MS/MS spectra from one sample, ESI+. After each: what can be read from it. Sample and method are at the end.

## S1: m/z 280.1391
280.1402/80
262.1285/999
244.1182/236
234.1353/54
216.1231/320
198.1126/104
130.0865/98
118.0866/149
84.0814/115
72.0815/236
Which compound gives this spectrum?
Likely formula C11H21NO7 ([M+H]+, ion C11H22NO7+). Likely class: Carboxylic acids and derivatives. Retention time: 76 s.
Chance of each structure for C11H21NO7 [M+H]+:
N-(1-Deoxy-1-fructosyl)valine, CC(C)C(NCC1(O)OC(CO)C(O)C1O)C(=O)O (0.16)
CC(C)C(NCC(=O)C(O)C(O)C(O)CO)C(=O)O (0.08)
N-(1-deoxy-fructopyranos-1-yl)-valine betaine, CC(C)C(NCC1(O)OCC(O)C(O)C1O)C(=O)O (0.07)
not listed (0.69)
Peaks:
280.1402: precursor
262.1285: C11H20NO6+ (H2O lost)
244.1182: C11H18NO5+ (2 H2O lost)
234.1353: C10H20NO5+ (CH2O2 lost)
216.1231: C10H18NO4+ (CH2O2 + H2O lost)
198.1126: C10H16NO3+ (CH6O4 lost)
130.0865: C6H12NO2+
118.0866: C5H12NO2+
84.0814: C5H10N+
72.0815: C4H10N+

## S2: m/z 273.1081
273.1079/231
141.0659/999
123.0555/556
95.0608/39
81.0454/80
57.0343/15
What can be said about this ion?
Likely formula C11H16N2O6 ([M+H]+, ion C11H17N2O6+). Retention time: 76 s.
Chance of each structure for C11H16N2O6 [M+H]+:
O=C(O)CCc1cn(C2OC(CO)C(O)C2O)cn1 (in silico) (0.18)
not listed (0.82)
Peaks:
273.1079: precursor
141.0659: C6H9N2O2+
123.0555: C6H7N2O+
81.0454: C4H5N2+

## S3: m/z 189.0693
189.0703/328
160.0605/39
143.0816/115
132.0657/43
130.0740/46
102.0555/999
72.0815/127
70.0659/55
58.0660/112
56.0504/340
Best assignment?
The ion is C7H13N2O2S+. This ion alone may not settle the call. Retention time: 79 s.
Peaks:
189.0703: precursor
143.0816: C6H11N2O2+ (CH2S lost)
102.0555: C4H8NO2+ (C3H5NS lost)
72.0815: C4H10N+
70.0659: C4H8N+
58.0660: C3H8N+
56.0504: C3H6N+

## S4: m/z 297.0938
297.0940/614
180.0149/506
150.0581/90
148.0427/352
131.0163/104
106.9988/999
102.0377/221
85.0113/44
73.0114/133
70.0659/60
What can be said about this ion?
Best structure, with high confidence: Penicillamine disulfide, CC(C)(SSC(C)(C)C(N)C(=O)O)C(N)C(=O)O (C10H20N2O4S2, [M+H]+). Likely class: Carboxylic acids and derivatives. Retention time: 80 s.
Chance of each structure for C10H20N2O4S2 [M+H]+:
Penicillamine disulfide, CC(C)(SSC(C)(C)C(N)C(=O)O)C(N)C(=O)O (0.93)
not listed (0.07)
Peaks:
297.0940: precursor
180.0149: C5H10NO2S2+ (piece *SSC(C)(C)C(N)C(=O)O)
150.0581: C5H12NO2S+ (piece *SC(C)(C)C(N)C(=O)O)
148.0427: C5H10NO2S+ (piece *SC(C)(C)C(N)C(=O)O)
131.0163: C5H7O2S+
106.9988: C3H7S2+
102.0377: C4H8NS+
85.0113: C4H5S+
73.0114: C3H5S+
70.0659: C4H8N+

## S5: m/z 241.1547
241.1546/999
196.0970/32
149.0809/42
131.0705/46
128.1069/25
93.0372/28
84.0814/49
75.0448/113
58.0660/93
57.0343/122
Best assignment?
The ion is C12H21N2O3+. Retention time: 81 s.
Peaks:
241.1546: precursor
196.0970: C10H14NO3+ (C2H7N lost)
131.0705: C6H11O3+
128.1069: C7H14NO+
84.0814: C5H10N+
75.0448: C3H7O2+
58.0660: C3H8N+
57.0343: C3H5O+

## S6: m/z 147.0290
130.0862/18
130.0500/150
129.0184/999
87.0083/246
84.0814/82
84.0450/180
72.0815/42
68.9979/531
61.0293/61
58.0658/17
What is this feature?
The ion is C5H7O5+. Possibly formed in the source. Retention time: 81 s.
Peaks:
129.0184: C5H5O4+ (H2O lost)
87.0083: C3H3O3+ (C2H4O2 lost)
68.9979: C3HO2+ (C2H6O3 lost)
61.0293: C2H5O2+ (C3H2O3 lost)

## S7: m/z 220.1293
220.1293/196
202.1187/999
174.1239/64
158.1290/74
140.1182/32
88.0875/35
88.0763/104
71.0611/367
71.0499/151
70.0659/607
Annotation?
Likely formula C8H17N3O4 ([M+H]+, ion C8H18N3O4+). Retention time: 84 s.
Peaks:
220.1293: precursor
202.1187: C8H16N3O3+ (H2O lost)
174.1239: C7H16N3O2+ (CH2O2 lost)
158.1290: C7H16N3O+ (CH2O3 lost)
88.0763: C4H10NO+
71.0611: C3H7N2+
71.0499: C4H7O+
70.0659: C4H8N+

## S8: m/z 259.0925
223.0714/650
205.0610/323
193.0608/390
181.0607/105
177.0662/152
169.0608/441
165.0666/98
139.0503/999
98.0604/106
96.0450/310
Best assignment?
Likely formula C10H14N2O6 ([M+H]+, ion C10H15N2O6+). Retention time: 95 s.
Chance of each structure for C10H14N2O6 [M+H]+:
1-Methylpseudouridine, Cn1cc(C2OC(CO)C(O)C2O)c(=O)[nH]c1=O (0.28)
Cn1c(=O)[nH]cc(C2OC(CO)C(O)C2O)c1=O (0.04)
not listed (0.68)
Peaks:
223.0714: C10H11N2O4+ (2 H2O lost)
205.0610: C10H9N2O3+ (3 H2O lost)
193.0608: C9H9N2O3+ (CH6O3 lost)
181.0607: C8H9N2O3+ (C2H6O3 lost)
177.0662: C9H9N2O2+ (CH6O4 lost)
169.0608: C7H9N2O3+ (C3H6O3 lost)
165.0666: C8H9N2O2+ (C2H6O4 lost)
139.0503: C6H7N2O2+
98.0604: C5H8NO+
96.0450: C5H6NO+

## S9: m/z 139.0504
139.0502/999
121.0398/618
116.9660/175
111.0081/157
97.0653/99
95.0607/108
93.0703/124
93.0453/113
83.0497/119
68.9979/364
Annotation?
Likely formula C6H6N2O2 ([M+H]+, ion C6H7N2O2+). Retention time: 110 s.
Peaks:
139.0502: precursor
121.0398: C6H5N2O+ (H2O lost)
95.0607: C5H7N2+ (CO2 lost)
93.0453: C5H5N2+ (CH2O2 lost)
83.0497: C5H7O+ (CN2O lost)
68.9979: C3HO2+ (C3H6N2 lost)

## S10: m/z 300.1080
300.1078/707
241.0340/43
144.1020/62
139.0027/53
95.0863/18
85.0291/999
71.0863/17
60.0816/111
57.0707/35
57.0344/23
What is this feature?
Likely formula C13H17NO7 ([M+H]+, ion C13H18NO7+). Likely class: Furans. Retention time: 144 s.
Chance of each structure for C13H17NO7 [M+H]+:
C[N+](C)(C)CC(CC(=O)[O-])OC(=O)c1ccc(C(=O)O)o1 (in silico) (0.20)
not listed (0.80)
Peaks:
300.1078: precursor
144.1020: C7H14NO2+
85.0291: C4H5O2+
60.0816: C3H10N+

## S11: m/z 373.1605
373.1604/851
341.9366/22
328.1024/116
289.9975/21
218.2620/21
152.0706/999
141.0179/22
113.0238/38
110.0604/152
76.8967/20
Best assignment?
Unknown. Retention time: 270 s.

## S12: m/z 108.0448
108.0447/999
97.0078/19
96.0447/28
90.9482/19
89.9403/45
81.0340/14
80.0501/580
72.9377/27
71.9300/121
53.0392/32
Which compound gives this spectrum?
The ion is C6H6NO+. Retention time: 274 s.
Peaks:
108.0447: precursor
80.0501: C5H6N+ (CO lost)
53.0392: C4H5+ (C2HNO lost)

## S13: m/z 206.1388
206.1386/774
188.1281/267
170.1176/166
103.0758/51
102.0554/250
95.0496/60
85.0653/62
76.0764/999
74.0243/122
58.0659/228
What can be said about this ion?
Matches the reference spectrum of Dexpanthenol. Formula C9H19NO4, ion [M+H]+, structure CC(C)(CO)C(O)C(=O)NCCCO. Retention time: 285 s.
Peaks:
206.1386: precursor
188.1281: C9H18NO3+ (H2O lost)
170.1176: C9H16NO2+ (2 H2O lost)
103.0758: C5H11O2+ (piece *C(O)C(C)(C)CO)
102.0554: C4H8NO2+ (piece *C(=O)NCCCO)
95.0496: C6H7O+
85.0653: C5H9O+
76.0764: C3H10NO+
74.0243: C2H4NO2+
58.0659: C3H8N+

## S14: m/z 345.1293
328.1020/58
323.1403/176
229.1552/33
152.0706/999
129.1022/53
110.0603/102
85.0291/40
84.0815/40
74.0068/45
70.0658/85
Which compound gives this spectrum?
Acetaminophen glucuronide, CC(=O)Nc1ccc(OC2OC(C(=O)O)C(O)C(O)C2O)cc1 or a close isomer (C14H17NO8, [M+NH4]+). Likely class: Organooxygen compounds. Retention time: 286 s.
Chance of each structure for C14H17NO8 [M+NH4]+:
Acetaminophen glucuronide, CC(=O)Nc1ccc(OC2OC(C(=O)O)C(O)C(O)C2O)cc1 (0.93)
not listed (0.07)
Peaks:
152.0706: C8H10NO2+
129.1022: C6H13N2O+
110.0603: C6H8NO+
85.0291: C4H5O2+
84.0815: C5H10N+
70.0658: C4H8N+

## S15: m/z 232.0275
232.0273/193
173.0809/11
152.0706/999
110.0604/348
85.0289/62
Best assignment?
Best structure, with high confidence: Paracetamol sulfate, CC(=O)Nc1ccc(OS(=O)(=O)O)cc1 (C8H9NO5S, [M+H]+). Likely class: Organic sulfuric acids and derivatives. Retention time: 288 s.
Chance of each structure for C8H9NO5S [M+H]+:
Paracetamol sulfate, CC(=O)Nc1ccc(OS(=O)(=O)O)cc1 (0.90)
not listed (0.10)
Peaks:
232.0273: precursor
152.0706: C8H10NO2+ (piece *Oc1ccc(NC(C)=O)cc1)
110.0604: C6H8NO+
85.0289: C4H5O2+

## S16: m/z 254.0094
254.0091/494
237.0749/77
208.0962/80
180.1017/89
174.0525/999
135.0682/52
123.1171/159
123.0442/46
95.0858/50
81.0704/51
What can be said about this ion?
Paracetamol sulfate, CC(=O)Nc1ccc(OS(=O)(=O)O)cc1 or a close isomer (C8H9NO5S, [M+Na]+). Retention time: 288 s.
Chance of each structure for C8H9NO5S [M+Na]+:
Paracetamol sulfate, CC(=O)Nc1ccc(OS(=O)(=O)O)cc1 (0.11)
not listed (0.89)
Peaks:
254.0091: precursor
174.0525: C8H9NNaO2+ (SO3 lost)
123.0442: C7H7O2+
81.0704: C6H9+

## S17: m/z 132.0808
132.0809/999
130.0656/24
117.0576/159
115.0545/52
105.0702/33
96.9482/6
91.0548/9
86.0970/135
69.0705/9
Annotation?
The ion is C9H10N+. Likely class: Indoles and derivatives. Retention time: 290 s.
Peaks:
132.0809: precursor
117.0576: C8H7N+•
115.0545: C9H7+ (NH3 lost)
105.0702: C8H9+ (HCN lost)
91.0548: C7H7+ (C2H3N lost)

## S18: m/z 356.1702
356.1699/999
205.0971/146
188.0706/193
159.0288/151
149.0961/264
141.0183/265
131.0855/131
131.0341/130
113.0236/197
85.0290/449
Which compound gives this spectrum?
The ion is C17H26NO7+. Retention time: 292 s.
Peaks:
356.1699: precursor
188.0706: C11H10NO2+
159.0288: C6H7O5+
149.0961: C10H13O+
141.0183: C6H5O4+
131.0855: C10H11+
131.0341: C5H7O4+
113.0236: C5H5O3+
85.0290: C4H5O2+

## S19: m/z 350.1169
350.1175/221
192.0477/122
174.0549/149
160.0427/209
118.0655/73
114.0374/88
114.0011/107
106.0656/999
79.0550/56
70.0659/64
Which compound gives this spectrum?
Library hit: Ampicillin; C16H19N3O4S; [M+H]+; CC1(C)SC2C(N=C(O)C(N)c3ccccc3)C(=O)N2C1C(=O)O. Isomers are not excluded. Retention time: 296 s.
Peaks:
350.1175: precursor
192.0477: C10H10NOS+
174.0549: C10H8NO2+
160.0427: C6H10NO2S+
118.0655: C8H8N+
114.0374: C5H8NS+
114.0011: C4H4NOS+
106.0656: C7H8N+ (piece *C(N)c1ccccc1)
79.0550: C6H7+ (piece *c1ccccc1)
70.0659: C4H8N+

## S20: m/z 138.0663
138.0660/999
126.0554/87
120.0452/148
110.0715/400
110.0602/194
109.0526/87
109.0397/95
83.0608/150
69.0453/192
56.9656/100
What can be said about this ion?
The ion is C6H8N3O+. Retention time: 302 s.
Peaks:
138.0660: precursor
110.0715: C5H8N3+ (CO lost)
109.0397: C5H5N2O+ (CH3N lost)
83.0608: C4H7N2+ (C2HNO lost)
69.0453: C3H5N2+ (C3H3NO lost)

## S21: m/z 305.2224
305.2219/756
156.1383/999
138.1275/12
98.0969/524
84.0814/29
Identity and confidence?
Likely formula C18H28N2O2 ([M+H]+, ion C18H29N2O2+). Retention time: 309 s.
Peaks:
305.2219: precursor
156.1383: C9H18NO+
98.0969: C6H12N+

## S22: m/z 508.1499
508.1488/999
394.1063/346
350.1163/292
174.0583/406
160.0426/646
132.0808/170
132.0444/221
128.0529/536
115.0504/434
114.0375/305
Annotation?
Likely formula C21H25N5O8S ([M+H]+, ion C21H26N5O8S+). Likely class: Carboxylic acids and derivatives. Retention time: 318 s.
Chance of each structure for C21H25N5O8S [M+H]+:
CC1(C)SC(C(NC(=O)C(NC(=O)N2CCNC(=O)C2=O)c2ccccc2)C(=O)O)NC1C(=O)O (in silico) (0.21)
not listed (0.79)
Peaks:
508.1488: precursor
350.1163: C13H22N2O7S+•
174.0583: C7H12NO2S+
160.0426: C6H10NO2S+
132.0808: C9H10N+
132.0444: C8H6NO+
128.0529: C6H10NS+
115.0504: C4H7N2O2+
114.0375: C5H8NS+

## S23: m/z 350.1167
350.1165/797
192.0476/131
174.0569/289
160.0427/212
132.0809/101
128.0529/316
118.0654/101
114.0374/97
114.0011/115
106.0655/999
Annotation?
[M+H]+ of C16H19N3O4S. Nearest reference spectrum Ampicillin, CC1(C)SC2C(N=C(O)C(N)c3ccccc3)C(=O)N2C1C(=O)O; the fit is partial, so an isomer is as likely. Retention time: 333 s.
Peaks:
350.1165: precursor
192.0476: C10H10NOS+
160.0427: C6H10NO2S+
118.0654: C8H8N+
114.0374: C5H8NS+
114.0011: C4H4NOS+
106.0655: C7H8N+

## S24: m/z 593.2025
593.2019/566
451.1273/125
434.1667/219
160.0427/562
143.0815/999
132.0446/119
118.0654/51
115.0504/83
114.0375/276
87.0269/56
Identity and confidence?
Likely formula C25H32N6O9S ([M+H]+, ion C25H33N6O9S+). Likely class: Carboxylic acids and derivatives. Retention time: 337 s.
Chance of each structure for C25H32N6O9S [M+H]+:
CCN1CCN(C(=O)NC(C(=O)NC(C(=O)NCC(=O)O)C2NC(C(=O)O)C(C)(C)S2)c2ccccc2)C(=O)C1=O (in silico) (0.21)
not listed (0.79)
Peaks:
593.2019: precursor
434.1667: C23H24N5O2S+
160.0427: C6H10NO2S+
143.0815: C6H11N2O2+
132.0446: C8H6NO+
118.0654: C8H8N+
115.0504: C4H7N2O2+
114.0375: C5H8NS+
87.0269: C4H7S+

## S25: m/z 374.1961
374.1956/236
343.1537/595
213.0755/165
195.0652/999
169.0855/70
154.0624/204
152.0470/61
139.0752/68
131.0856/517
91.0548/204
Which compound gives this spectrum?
The ion is C21H28NO5+. Likely class: Benzene and substituted derivatives. Retention time: 342 s.
Peaks:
374.1956: precursor
195.0652: C10H11O4+
154.0624: C8H10O3+•
139.0752: C8H11O2+
131.0856: C10H11+
91.0548: C7H7+

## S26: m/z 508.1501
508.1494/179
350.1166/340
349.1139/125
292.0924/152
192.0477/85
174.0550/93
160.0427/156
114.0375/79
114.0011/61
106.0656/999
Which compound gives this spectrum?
Likely formula C21H25N5O8S ([M+H]+, ion C21H26N5O8S+). Likely class: Peptidomimetics. Retention time: 342 s.
Peaks:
508.1494: precursor
350.1166: C13H22N2O7S+•
349.1139: C19H17N4OS+
192.0477: C10H10NOS+
174.0550: C10H8NO2+
160.0427: C6H10NO2S+
114.0375: C5H8NS+
114.0011: C4H4NOS+
106.0656: C7H8N+

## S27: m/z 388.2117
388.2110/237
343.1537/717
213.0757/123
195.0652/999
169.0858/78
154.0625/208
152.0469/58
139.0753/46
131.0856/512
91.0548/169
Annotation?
The ion is C22H30NO5+. Likely class: Benzene and substituted derivatives. Retention time: 345 s.
Peaks:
388.2110: precursor
213.0757: C10H13O5+
195.0652: C10H11O4+
169.0858: C9H13O3+
154.0625: C8H10O3+•
139.0753: C8H11O2+
131.0856: C10H11+
91.0548: C7H7+

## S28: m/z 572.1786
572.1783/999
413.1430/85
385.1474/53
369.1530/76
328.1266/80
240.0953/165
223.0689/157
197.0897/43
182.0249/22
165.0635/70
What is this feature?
Likely formula C24H31N5O8S ([M+Na]+, ion C24H31N5NaO8S+). Retention time: 359 s.
Peaks:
572.1783: precursor
328.1266: C12H18N5O6+
240.0953: C5H14N5O6+
165.0635: C6H10N2NaO2+

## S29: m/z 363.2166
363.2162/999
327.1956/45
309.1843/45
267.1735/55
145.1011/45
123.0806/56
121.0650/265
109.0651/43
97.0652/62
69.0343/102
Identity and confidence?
[M+H]+ of C21H30O5. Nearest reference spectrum Hydrocortisone, C1(=O)C=C2CCC3C(C(O)CC4(C)C3CCC4(O)C(=O)CO)C2(C)CC1; the fit is partial, so an isomer is as likely. Retention time: 360 s.
Peaks:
363.2162: precursor
145.1011: C11H13+
123.0806: C8H11O+
121.0650: C8H9O+
109.0651: C7H9O+
97.0652: C6H9O+

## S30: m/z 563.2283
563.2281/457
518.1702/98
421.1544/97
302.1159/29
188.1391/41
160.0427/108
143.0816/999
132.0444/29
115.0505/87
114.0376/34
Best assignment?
Likely formula C25H34N6O7S ([M+H]+, ion C25H35N6O7S+). Likely class: Carboxylic acids and derivatives. Retention time: 362 s.
Chance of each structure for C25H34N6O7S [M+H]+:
CCNC(=O)C(NC(=O)C(NC(=O)N1CCN(CC)C(=O)C1=O)c1ccccc1)C1NC(C(=O)O)C(C)(C)S1 (in silico) (0.17)
not listed (0.83)
Peaks:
563.2281: precursor
421.1544: C19H25N4O5S+
160.0427: C6H10NO2S+
143.0816: C6H11N2O2+
115.0505: C4H7N2O2+

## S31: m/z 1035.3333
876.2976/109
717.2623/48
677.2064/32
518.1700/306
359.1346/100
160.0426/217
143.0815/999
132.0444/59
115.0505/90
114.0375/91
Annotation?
The ion is C46H55N10O14S2+. Likely class: Carboxylic acids and derivatives. Retention time: 363 s.
Chance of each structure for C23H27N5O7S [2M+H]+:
piperacillin, CCN1CCN(C(=O)NC(C(=O)NC2C(=O)N3C2SC(C)(C)C3C(=O)O)c2ccccc2)C(=O)C1=O (0.30)
CCN1CCN(C(=O)NCC(=O)N(c2ccccc2)C2C(=O)N3C2SC(C)(C)C3C(=O)O)C(=O)C1=O (0.03)
CCN1CCN(C(=O)NN(C(=O)Cc2ccccc2)C2C(=O)N3C2SC(C)(C)C3C(=O)O)C(=O)C1=O (0.03)
CCN1CCN(C(=O)N2C(=O)C(C3NC(C(=O)O)C(C)(C)S3)NC(=O)C2c2ccccc2)C(=O)C1=O (0.03)
not listed (0.61)
Peaks:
160.0426: C6H10NO2S+
143.0815: C6H11N2O2+
132.0444: C8H6NO+
115.0505: C4H7N2O2+
114.0375: C5H8NS+

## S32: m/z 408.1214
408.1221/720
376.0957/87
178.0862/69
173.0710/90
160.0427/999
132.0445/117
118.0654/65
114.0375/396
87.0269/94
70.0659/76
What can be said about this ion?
Likely formula C18H21N3O6S ([M+H]+, ion C18H22N3O6S+). Retention time: 367 s.
Chance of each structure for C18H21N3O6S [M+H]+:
COC(C(=O)NC(=O)NC1C(=O)N2C1SC(C)(C)C2C(=O)O)c1ccccc1 (in silico) (0.08)
COC(=O)NC(C(=O)NC1C(=O)N2C1SC(C)(C)C2C(=O)O)c1ccccc1 (in silico) (0.03)
not listed (0.89)
Peaks:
408.1221: precursor
178.0862: C10H12NO2+
173.0710: C10H9N2O+
160.0427: C6H10NO2S+
132.0445: C8H6NO+
118.0654: C8H8N+
114.0375: C5H8NS+
87.0269: C4H7S+
70.0659: C4H8N+

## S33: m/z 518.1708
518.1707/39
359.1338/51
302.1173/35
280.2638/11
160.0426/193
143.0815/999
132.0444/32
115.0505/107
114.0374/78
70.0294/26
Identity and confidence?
The ion is C23H28N5O7S+. Likely class: Carboxylic acids and derivatives. Retention time: 380 s.
Peaks:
518.1707: precursor
359.1338: C21H19N4S+
160.0426: C6H10NO2S+
143.0815: C6H11N2O2+
115.0505: C4H7N2O2+
114.0374: C5H8NS+

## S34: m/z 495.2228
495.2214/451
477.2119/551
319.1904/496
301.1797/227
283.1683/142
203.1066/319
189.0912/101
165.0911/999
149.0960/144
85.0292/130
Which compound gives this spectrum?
The ion is C25H35O10+. Retention time: 386 s.
Peaks:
495.2214: precursor
203.1066: C13H15O2+
189.0912: C12H13O2+
165.0911: C10H13O2+
149.0960: C10H13O+
85.0292: C4H5O2+

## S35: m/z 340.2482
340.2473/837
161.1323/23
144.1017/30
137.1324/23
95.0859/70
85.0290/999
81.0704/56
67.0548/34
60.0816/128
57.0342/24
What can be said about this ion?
Formula only (level 4): C19H33NO4, [M+H]+. Retention time: 397 s.
Peaks:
340.2473: precursor
95.0859: C7H11+
85.0290: C4H5O2+
81.0704: C6H9+
60.0816: C3H10N+

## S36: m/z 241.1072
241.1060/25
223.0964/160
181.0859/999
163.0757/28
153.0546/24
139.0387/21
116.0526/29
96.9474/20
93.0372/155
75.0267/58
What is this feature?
Likely formula C12H16O5 ([M+H]+, ion C12H17O5+). Retention time: 416 s.
Chance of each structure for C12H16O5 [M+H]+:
CMPF, CCCc1oc(CCC(=O)O)c(C(=O)O)c1C (0.30)
not listed (0.70)
Peaks:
241.1060: precursor
223.0964: C12H15O4+ (H2O lost)
181.0859: C10H13O3+ (C2H4O2 lost)

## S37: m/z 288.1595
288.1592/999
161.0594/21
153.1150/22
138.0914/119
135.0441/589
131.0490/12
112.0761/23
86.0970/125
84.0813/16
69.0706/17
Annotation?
C17H21NO3, seen as [M+H]+. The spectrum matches Piperanine, O=C(C=CCCc1ccc2c(c1)OCO2)N1CCCCC1 (MSI level 2). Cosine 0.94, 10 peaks. Retention time: 508 s.
Peaks:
288.1592: precursor
161.0594: C10H9O2+
138.0914: C8H12NO+ (piece *C=CC(=O)N1CCCCC1)
135.0441: C8H7O2+ methylenedioxybenzyl or methoxybenzoyl
131.0490: C9H7O+
112.0761: C6H10NO+ (piece *C(=O)N1CCCCC1)
86.0970: C5H12N+ (piece *N1CCCCC1)
84.0813: C5H10N+ tetrahydropyridinium (piperidine type)
69.0706: C5H9+

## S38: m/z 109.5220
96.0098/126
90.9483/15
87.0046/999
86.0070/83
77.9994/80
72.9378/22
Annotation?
Not annotated. Retention time: 642 s.

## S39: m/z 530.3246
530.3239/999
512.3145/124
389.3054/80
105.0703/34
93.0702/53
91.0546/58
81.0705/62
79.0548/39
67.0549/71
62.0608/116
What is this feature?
The ion is C27H49NO7P+. Likely class: Glycerophospholipids. Retention time: 686 s.
Peaks:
530.3239: precursor
512.3145: C27H47NO6P+ (H2O lost)
389.3054: C25H41O3+
105.0703: C8H9+
93.0702: C7H9+
91.0546: C7H7+
81.0705: C6H9+
79.0548: C6H7+
67.0549: C5H7+
62.0608: C2H8NO+

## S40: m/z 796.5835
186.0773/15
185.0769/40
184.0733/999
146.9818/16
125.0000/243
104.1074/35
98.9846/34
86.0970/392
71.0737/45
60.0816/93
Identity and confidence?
The ion is C45H83NO8P+. Likely class: Glycerophospholipids. Retention time: 879 s.
Peaks:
184.0733: C5H15NO4P+
125.0000: C2H6O4P+
86.0970: C5H12N+
60.0816: C3H10N+

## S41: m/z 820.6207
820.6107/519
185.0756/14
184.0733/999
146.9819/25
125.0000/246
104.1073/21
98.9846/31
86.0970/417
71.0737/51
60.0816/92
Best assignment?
Likely formula C48H86NO7P ([M+H]+, ion C48H87NO7P+). Likely class: Glycerophospholipids. Retention time: 909 s.
Peaks:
184.0733: C5H15NO4P+
125.0000: C2H6O4P+
86.0970: C5H12N+
60.0816: C3H10N+

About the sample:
Species: Homo sapiens
Study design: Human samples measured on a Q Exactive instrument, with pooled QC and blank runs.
Method: Q Exactive
Project: data grenoble-08-06-2020-blabla
